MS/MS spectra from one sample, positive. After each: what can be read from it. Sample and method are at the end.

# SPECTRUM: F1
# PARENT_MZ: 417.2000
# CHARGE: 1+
86.0966;100 C5H12N+
87.0999;7
89.0596;8 C4H9O2+
132.0655;62 C5H10NO3+
140.0681;13
173.0559;8 C6H9N2O4+
249.1704;9
258.1449;15 C11H20N3O4+
286.1385;7 C12H20N3O5+
400.2198;9
Call: Likely formula C17H28N4O8 ([M+H]+, ion C17H29N4O8+). Estimated probability 0.96. RT 75 s.
Chance of each structure for C17H28N4O8 [M+H]+: CCC(C)C(NC(=O)C(CC(=O)O)NC(=O)CN)C(=O)N1CC(O)CC1C(=O)O (in silico): 15%; CC(C)CC(NC(=O)C(CC(=O)O)NC(=O)CN)C(=O)N1CC(O)CC1C(=O)O (in silico): 4%; other: 81%

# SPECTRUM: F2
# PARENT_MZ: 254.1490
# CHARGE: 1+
87.0442;19
110.0714;100 C5H8N3+
111.0746;5
156.0769;92 C6H10N3O2+ (loss of C6H10O)
157.0808;6
194.1289;5
195.1132;34
208.1446;15 C11H18N3O+ (loss of CH2O2)
223.0942;5
236.1399;5 C12H18N3O2+ (loss of H2O)
Call: Level 3: C12H19N3O3 | [M+H]+ | CCCCCC(=O)NC(Cc1c[nH]cn1)C(=O)O or isomer. RT 85 s.

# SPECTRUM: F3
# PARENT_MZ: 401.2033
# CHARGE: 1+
70.0654;6 C4H8N+
72.0811;100 C4H10N+
73.0844;4
116.0706;45 C5H10NO2+
159.0765;28 C6H11N2O3+
187.0713;34 C7H11N2O4+
215.1393;9 C10H19N2O3+
241.1181;21 C11H17N2O4+
258.1447;7 C11H20N3O4+
286.1392;15 C12H20N3O5+
Call: Likely formula C17H28N4O7 ([M+H]+, ion C17H29N4O7+). Estimated probability 0.99. RT 84 s.

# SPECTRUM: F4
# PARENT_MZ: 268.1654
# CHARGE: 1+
70.0654;5 C4H8N+
84.0809;6 C5H10N+
125.0710;8 C6H9N2O+
126.0914;5 C7H12NO+
209.1286;100 C11H17N2O2+ (loss of C2H5NO)
210.1319;15
226.1552;39 C11H20N3O2+ (loss of C2H2O)
227.1588;6
245.0107;8
268.1653;67 precursor
Call: Likely formula C13H21N3O3 ([M+H]+, ion C13H22N3O3+). Estimated probability 0.93. RT 82 s.
Chance of each structure for C13H21N3O3 [M+H]+: CC(=O)NCCCCC1NC(=O)C2CCCN2C1=O (in silico): 21%; other: 79%

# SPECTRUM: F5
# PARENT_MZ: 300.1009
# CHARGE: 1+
84.0810;100 C5H10N+
87.0442;8 C4H7O2+
89.0598;18 C4H9O2+
133.0860;8 C6H13O3+
171.0225;7 C6H7N2O2S+
172.0063;10 C6H6NO3S+
237.0692;11 C11H13N2O2S+ (loss of CH5NO2)
264.0800;10 C12H14N3O2S+ (loss of 2 H2O)
282.0905;13 C12H16N3O3S+ (loss of H2O)
300.1010;27 precursor
Call: Likely formula C12H17N3O4S ([M+H]+, ion C12H18N3O4S+). Estimated probability 0.92. RT 66 s.
Chance of each structure for C12H17N3O4S [M+H]+: CC(=O)c1nc(C(=O)NC(CCCCN)C(=O)O)cs1 (in silico): 14%; other: 86%

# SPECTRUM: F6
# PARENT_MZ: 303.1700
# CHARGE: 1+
86.0966;26 C5H12N+
105.0705;13 C8H9+
106.0500;14 C3H8NO3+
121.0647;19 C8H9O+
137.0597;20 C8H9O2+
145.0609;19 C5H9N2O3+
163.0718;10
183.1125;14 C9H15N2O2+
286.1399;16
303.1700;100 precursor
Call: Likely formula C17H22N2O3 ([M+H]+, ion C17H23N2O3+). Estimated probability 0.86. RT 71 s.
Chance of each structure for C17H19NO3 [M+NH4]+: Norcodeine, COc1ccc2c3c1OC1C(O)C=CC4C(C2)NCCC341: 10%; hydromorphone, CN1CCC23c4c5ccc(O)c4OC2C(=O)CCC3C1C5: 4%; other: 86%

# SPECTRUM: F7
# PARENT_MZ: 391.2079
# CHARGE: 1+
116.0706;38 C5H10NO2+
149.0234;38 C8H5O3+
164.1070;23 C10H14NO+
229.1547;24 C11H21N2O3+
230.1387;77 C11H20NO4+
307.1646;100 C16H23N2O4+ (loss of CH8O4)
308.1677;20
355.1866;94 C17H27N2O6+ (loss of 2 H2O)
356.1897;21
373.1971;24 C17H29N2O7+ (loss of H2O)
Call: Likely formula C17H30N2O8 ([M+H]+, ion C17H31N2O8+). Class: Carboxylic acids and derivatives. Estimated probability 0.97. RT 88 s.
Chance of each structure for C17H30N2O8 [M+H]+: CC(C)CC(NCC(=O)C(O)C(O)C(O)CO)C(=O)N1CCCC1C(=O)O (in silico): 15%; other: 85%

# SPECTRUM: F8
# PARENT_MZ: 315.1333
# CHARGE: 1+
87.0442;98 C4H7O2+
89.0598;77
103.0390;100 C4H7O3+
131.0703;25 C6H11O3+
133.0860;36
149.0598;80 C9H9O2+
175.0966;30
252.1019;36 C16H14NO2+ (loss of CH5NO2)
297.1534;26
315.1339;36 precursor
Call: Best ion formula, uncertain: C17H19N2O4+. Estimated probability 0.63. RT 94 s.

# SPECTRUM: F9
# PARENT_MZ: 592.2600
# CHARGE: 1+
75.0444;42 C3H7O2+
85.0284;13 C4H5O2+
86.0966;10 C5H12N+
105.0699;14 C8H9+
134.0963;11 C9H12N+
139.0390;11 C7H7O3+
248.1289;16 C14H18NO3+
266.1385;100 C14H20NO4+
267.1423;18
428.1899;15 C20H30NO9+
Call: Likely formula C26H41NO14 ([M+H]+, ion C26H42NO14+). Estimated probability 0.97. RT 89 s.

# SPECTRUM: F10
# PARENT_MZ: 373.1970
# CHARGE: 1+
70.0655;58 C4H8N+
86.0965;70 C5H12N+
89.0597;65 C4H9O2+
116.0706;100 C5H10NO2+
198.1124;62 C10H16NO3+
229.1546;42 C11H21N2O3+
230.1387;83 C11H20NO4+
307.1642;88 C16H23N2O4+ (loss of CH6O3)
355.1883;60 C17H27N2O6+ (loss of H2O)
373.1962;75 precursor
Call: Likely formula C17H28N2O7 ([M+H]+, ion C17H29N2O7+). Estimated probability 0.92. RT 86 s.

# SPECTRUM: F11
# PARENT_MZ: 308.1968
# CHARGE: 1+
70.0654;5 C4H8N+
84.0808;4 C5H10N+
100.0757;6 C5H10NO+
124.1122;9 C8H14N+
128.0706;16 C6H10NO2+
151.1230;6 C9H15N2+
168.1022;6 C9H14NO2+
181.1340;10 C10H17N2O+
262.1912;5 C15H24N3O+ (loss of CH2O2)
308.1967;100 precursor
Call: Likely formula C16H25N3O3 ([M+H]+, ion C16H26N3O3+). Estimated probability 0.72. RT 69 s.

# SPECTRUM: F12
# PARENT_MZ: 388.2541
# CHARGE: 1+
86.0967;22
89.0598;100 C4H9O2+
100.0507;29
116.0707;8
133.0860;65 C6H13O3+
144.0804;24
152.0453;7
177.1117;18 C8H17O4+
255.1452;14 C10H23O7+
371.2290;18 C16H35O9+ (loss of NH3)
Call: Composition C16H38NO9+; not identified further. Estimated probability 0.99. RT 74 s.

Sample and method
Organism: Homo sapiens
Mass spectrometer: Q Exactive
Time: day 14
Extract: ethanol-water (9:1)
Method: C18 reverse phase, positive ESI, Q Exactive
Material: feces
Tags: SEED, untargeted metabolomics, fecal
Accession: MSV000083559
